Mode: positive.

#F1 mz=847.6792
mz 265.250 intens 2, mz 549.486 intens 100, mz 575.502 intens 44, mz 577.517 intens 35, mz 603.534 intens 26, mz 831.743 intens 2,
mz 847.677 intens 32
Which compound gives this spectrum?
No confident match or formula. Elutes at 68.3 min.

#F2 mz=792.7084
mz 71.086 intens 2, mz 95.086 intens 3, mz 245.225 intens 3, mz 257.209 intens 3, mz 263.235 intens 7, mz 493.421 intens 8,
mz 495.440 intens 100 (C31H59O4+), mz 496.443 intens 14, mz 519.440 intens 73 (C33H59O4+), mz 520.442 intens 8, mz 521.457 intens 5 (C33H61O4+), mz 547.470 intens 19 (C35H63O4+),
mz 548.472 intens 4, mz 575.501 intens 51 (C37H67O4+), mz 576.505 intens 7, mz 577.517 intens 6 (C37H69O4+), mz 603.535 intens 4, mz 792.707 intens 28 (precursor)
What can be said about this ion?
triacylglycerol; TG 46:2; C49H90O6; [M+NH4]+. Elutes at 68.5 min.

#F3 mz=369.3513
mz 69.070 intens 19 (C5H9+), mz 81.070 intens 36 (C6H9+), mz 83.086 intens 14 (C6H11+), mz 85.102 intens 17 (C6H13+), mz 95.085 intens 33 (C7H11+), mz 109.101 intens 22 (C8H13+),
mz 121.102 intens 22 (C9H13+), mz 123.117 intens 15 (C9H15+), mz 133.101 intens 15 (C10H13+), mz 135.117 intens 26 (C10H15+), mz 147.116 intens 35 (C11H15+), mz 149.133 intens 30 (C11H17+),
mz 161.132 intens 56 (C12H17+), mz 175.145 intens 23, mz 189.164 intens 20 (C14H21+), mz 233.226 intens 17 (C17H29+), mz 287.271 intens 15 (C21H35+), mz 369.350 intens 100 (precursor)
What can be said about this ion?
The ion is C27H45+. Class: Steroids and steroid derivatives. Elutes at 68.5 min.

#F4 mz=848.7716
mz 549.487 intens 100 (C35H65O4+), mz 550.491 intens 14, mz 575.503 intens 51 (C37H67O4+), mz 576.505 intens 7, mz 577.518 intens 40 (C37H69O4+), mz 578.521 intens 6,
mz 603.534 intens 22 (C39H71O4+), mz 604.536 intens 4, mz 831.740 intens 3, mz 848.769 intens 35 (precursor)
What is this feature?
triacylglycerol; TG 50:2; C53H98O6; [M+NH4]+. Only the total of carbons and double bonds is known. Elutes at 68.5 min.

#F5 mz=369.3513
mz 57.070 intens 18 (C4H9+), mz 69.070 intens 17 (C5H9+), mz 71.086 intens 19 (C5H11+), mz 81.069 intens 37 (C6H9+), mz 83.086 intens 19 (C6H11+), mz 95.085 intens 47 (C7H11+),
mz 107.086 intens 22 (C8H11+), mz 109.100 intens 35 (C8H13+), mz 121.101 intens 15 (C9H13+), mz 133.101 intens 16 (C10H13+), mz 135.116 intens 59 (C10H15+), mz 147.116 intens 55 (C11H15+),
mz 149.132 intens 28 (C11H17+), mz 161.131 intens 54 (C12H17+), mz 175.147 intens 30 (C13H19+), mz 243.206 intens 15, mz 259.243 intens 18, mz 369.352 intens 100 (precursor)
What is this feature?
The ion is C27H45+. Class: Steroids and steroid derivatives. Elutes at 68.5 min.

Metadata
Organism or sample type: Homo sapiens
Acquired on: 6545 Q-TOF LC/MS
Study: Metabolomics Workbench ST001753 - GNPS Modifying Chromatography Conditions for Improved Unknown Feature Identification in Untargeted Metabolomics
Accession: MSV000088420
